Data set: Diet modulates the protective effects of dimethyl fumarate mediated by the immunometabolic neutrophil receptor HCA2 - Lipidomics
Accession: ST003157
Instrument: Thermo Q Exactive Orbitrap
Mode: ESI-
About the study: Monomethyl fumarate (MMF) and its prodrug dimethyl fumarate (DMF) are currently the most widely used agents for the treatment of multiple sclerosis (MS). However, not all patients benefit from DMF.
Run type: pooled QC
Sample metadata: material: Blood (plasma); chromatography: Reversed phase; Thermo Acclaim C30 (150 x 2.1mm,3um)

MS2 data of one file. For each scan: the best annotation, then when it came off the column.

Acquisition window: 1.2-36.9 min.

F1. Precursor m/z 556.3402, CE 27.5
+++ >40% at m/z 281.2484 [C18H33O2-],331.2649 [C22H35O2-].
++ 10-40% at m/z 506.3275 [C25H49NO7P-],91.9757,224.0711.
+ <10% at m/z 402.0016,218.7501,540.9534,170.8111,72.9143.
What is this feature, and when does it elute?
C29H51NO7P-; most likely C29H52NO7P as [M-H]-. No structure assigned. Likely class: Glycerophospholipids. Estimated probability 0.91. RT 3.3 min.
Chance of each structure for C29H52NO7P [M-H]-: 0.14 CCCCCC=CCC=CCC=CCC=CCCCCCC(=O)OCC(O)COP(=O)(O)OCCN(C)C (in silico); 0.86 not listed

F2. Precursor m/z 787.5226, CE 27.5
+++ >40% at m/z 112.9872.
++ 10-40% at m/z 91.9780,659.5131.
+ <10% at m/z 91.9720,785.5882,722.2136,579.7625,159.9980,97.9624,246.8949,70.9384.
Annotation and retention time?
Ion formula C39H77N2NaO10P-; adduct and structure open. Another ion of the same compound would help confirm this. Estimated probability 0.96. RT 6.9 min.

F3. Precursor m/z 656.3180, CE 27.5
+++ >40% at m/z 91.9742,112.9874 [C4HO4-],89.0254 [C3H5O3-].
++ 10-40% at m/z 433.3825,525.2322,235.9863 [C8H6NaO5P-•],156.1288,172.0081,50.0584,183.7938.
Which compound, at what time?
Ion formula C30H52NNaO11P-; adduct and structure open. Another ion of the same compound would help confirm this. Estimated probability 0.98. RT 2.6 min.

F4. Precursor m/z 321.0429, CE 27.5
+++ >40% at m/z 321.0436 [precursor],241.0873 [C15H13O3-].
++ 10-40% at m/z 121.0309 [C7H5O2-].
+ <10% at m/z 229.0619,91.9739,79.9578,80.9656 [HO3S-],245.0759,173.1289,88.0118,52.9619.
Identity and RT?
C15H13O6S-; most likely C15H14O6S as [M-H]-. No structure assigned. Likely class: Isoflavonoids. Estimated probability 0.94. RT 1.4 min.
Chance of each structure for C15H14O6S [M-H]-: 0.50 O=S(=O)(O)Oc1ccc(C2COc3cc(O)ccc3C2)cc1; 0.03 O=S(=O)(O)Oc1ccc2c(c1)OCC(c1ccc(O)cc1)C2 (in silico); 0.47 not listed

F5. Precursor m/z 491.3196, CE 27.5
+++ >40% at m/z 491.3206 [precursor].
++ 10-40% at m/z 96.9612 [HO4S-],91.9766.
+ <10% at m/z 302.2742.
What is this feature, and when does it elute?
C29H47O4S-; most likely C29H48O4S as [M-H]-. No structure assigned. Likely class: Steroids and steroid derivatives. Estimated probability 0.96. RT 5.0 min.
Chance of each structure for C29H48O4S [M-H]-: 0.10 Hymenosulfate, CC(=CC(C)C1CCC2C3CC=C4CC(OS(=O)(=O)O)CCC4(C)C3CCC12C)C(C)C(C)C; 0.05 CCC(C=CC(C)C1CCC2C3CC=C4CC(OS(=O)(=O)O)CCC4(C)C3CCC12C)C(C)C; 0.85 not listed

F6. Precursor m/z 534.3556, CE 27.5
+++ >40% at m/z 309.2801 [C20H37O2-].
++ 10-40% at m/z 91.9760,224.0697 [C7H15NO5P-].
+ <10% at m/z 534.3586 [precursor],242.0808.
What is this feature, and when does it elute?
Ion formula C27H53NO7P-; adduct and structure open. Estimated probability 0.94. RT 4.1 min.

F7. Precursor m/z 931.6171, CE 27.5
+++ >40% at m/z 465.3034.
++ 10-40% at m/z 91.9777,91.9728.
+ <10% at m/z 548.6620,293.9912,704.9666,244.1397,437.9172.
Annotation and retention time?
Ion formula C54H91O8S2-; adduct and structure open. Likely class: Steroids and steroid derivatives. Another ion of the same compound would help confirm this. Estimated probability 0.97. RT 5.1 min.

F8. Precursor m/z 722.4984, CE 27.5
+++ >40% at m/z 199.1711 [C12H23O2-],255.2334 [C16H31O2-],227.2026 [C14H27O2-].
++ 10-40% at m/z 91.9776,226.9749,233.1637,294.0073,352.8280,92.9167,144.0276,80.0981,126.0029.
Which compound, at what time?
C37H73NO10P-; most likely C36H72NO8P as [M+HCOO]-. No structure assigned. Likely class: Glycerophospholipids. Estimated probability 0.91. RT 7.4 min.
